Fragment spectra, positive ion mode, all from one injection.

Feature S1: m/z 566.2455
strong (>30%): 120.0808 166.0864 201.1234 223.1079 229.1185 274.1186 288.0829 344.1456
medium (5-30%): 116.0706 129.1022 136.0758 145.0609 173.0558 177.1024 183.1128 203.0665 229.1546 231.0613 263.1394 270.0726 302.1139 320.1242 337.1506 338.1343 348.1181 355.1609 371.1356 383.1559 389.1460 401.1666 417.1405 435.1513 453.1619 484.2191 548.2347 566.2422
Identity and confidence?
Main product ions: 288.0829 C10H14N3O7+, 274.1186 C14H16N3O3+, 229.1185 C10H17N2O4+, 223.1079 C11H15N2O3+, 201.1234 C9H17N2O3+, 166.0864 C9H12NO2+. Ion C25H36N5O10+, likely [M+H]+ of C25H35N5O10; structure open. Eluted at 2.4 min.

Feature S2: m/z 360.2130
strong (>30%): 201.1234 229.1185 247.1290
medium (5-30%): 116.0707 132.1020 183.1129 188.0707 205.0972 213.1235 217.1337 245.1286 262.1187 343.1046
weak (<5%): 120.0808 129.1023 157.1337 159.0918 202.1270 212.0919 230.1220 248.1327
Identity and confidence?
Assigned ions: 229.1185 C10H17N2O4+, 201.1234 C9H17N2O3+. Ion C16H30N3O6+, likely [M+H]+ of C16H29N3O6; structure open. Eluted at 2.5 min.

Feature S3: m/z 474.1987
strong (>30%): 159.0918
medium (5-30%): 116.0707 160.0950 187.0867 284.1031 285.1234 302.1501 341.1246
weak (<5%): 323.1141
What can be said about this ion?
Ion C22H28N5O7+, likely [M+H]+ of C22H27N5O7; structure open. Likely class: Carboxylic acids and derivatives. Eluted at 2.5 min.
Chance of each structure for C22H27N5O7 [M+H]+: NCC(=O)NC(CC(=O)O)C(=O)NC(Cc1c[nH]c2ccccc12)C(=O)N1CCCC1C(=O)O (in silico) 22%; something else 78%

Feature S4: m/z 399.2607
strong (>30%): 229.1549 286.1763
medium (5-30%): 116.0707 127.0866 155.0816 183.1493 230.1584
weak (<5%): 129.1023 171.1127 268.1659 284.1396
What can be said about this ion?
Fragment formulas: 286.1763 C13H24N3O4+, 229.1549 C11H21N2O3+. Ion C19H35N4O5+, likely [M+H]+ of C19H34N4O5; structure open. Eluted at 2.6 min.

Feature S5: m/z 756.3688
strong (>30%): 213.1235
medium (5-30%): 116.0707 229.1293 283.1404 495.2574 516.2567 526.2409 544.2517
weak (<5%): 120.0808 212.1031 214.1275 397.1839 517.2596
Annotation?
Fragment formulas: 229.1293 C9H17N4O3+, 116.0707 C5H10NO2+. Level 4: C41H47F2N7O5 | [M+H]+. Eluted at 2.6 min.

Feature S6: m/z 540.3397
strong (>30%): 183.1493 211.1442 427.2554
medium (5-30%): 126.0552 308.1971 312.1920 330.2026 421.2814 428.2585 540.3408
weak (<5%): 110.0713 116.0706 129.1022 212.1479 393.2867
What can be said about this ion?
Peaks explained: 427.2554 C20H35N4O6+, 211.1442 C11H19N2O2+. Ion C26H46N5O7+, likely [M+H]+ of C26H45N5O7; structure open. Likely class: Polypeptides. Eluted at 2.6 min.
Chance of each structure for C26H45N5O7 [M+H]+: CCC(C)C(N)C(=O)N1CCCC1C(=O)N1CCCC1C(=O)NC(CC(C)C)C(=O)NC(C(=O)O)C(C)O 46%; CCC(C)C(N)C(=O)N1CCCC1C(=O)N1CCCC1C(=O)NC(C(=O)NC(C(=O)O)C(C)O)C(C)CC (in silico) 4%; CC(C)CC(N)C(=O)N1CCCC1C(=O)N1CCCC1C(=O)NC(CC(C)C)C(=O)NC(C(=O)O)C(C)O (in silico) 3%; something else 47%

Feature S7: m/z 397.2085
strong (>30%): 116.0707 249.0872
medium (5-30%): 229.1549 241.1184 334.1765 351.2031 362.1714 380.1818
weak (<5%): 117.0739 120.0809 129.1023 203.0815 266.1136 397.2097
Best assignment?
Main product ions: 249.0872 C12H13N2O4+, 116.0707 C5H10NO2+. Ion formula C18H29N4O6+; adduct and structure open. Eluted at 2.6 min.

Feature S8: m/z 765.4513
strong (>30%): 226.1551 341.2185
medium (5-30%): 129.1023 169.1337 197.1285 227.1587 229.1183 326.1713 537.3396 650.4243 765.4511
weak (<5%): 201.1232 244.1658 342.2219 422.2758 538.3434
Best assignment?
Ion C36H61N8O10+, likely [M+H]+ of C36H60N8O10; structure open. Likely class: Carboxylic acids and derivatives. Eluted at 2.6 min.

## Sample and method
Organism or sample type: Streptomyces sp.
Mass spectrometer: Q Exactive
Extract: methanol
Material: culture extract
Method: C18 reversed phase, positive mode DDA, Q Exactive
Time: 14 days
Medium: ISP-2 agar
Study: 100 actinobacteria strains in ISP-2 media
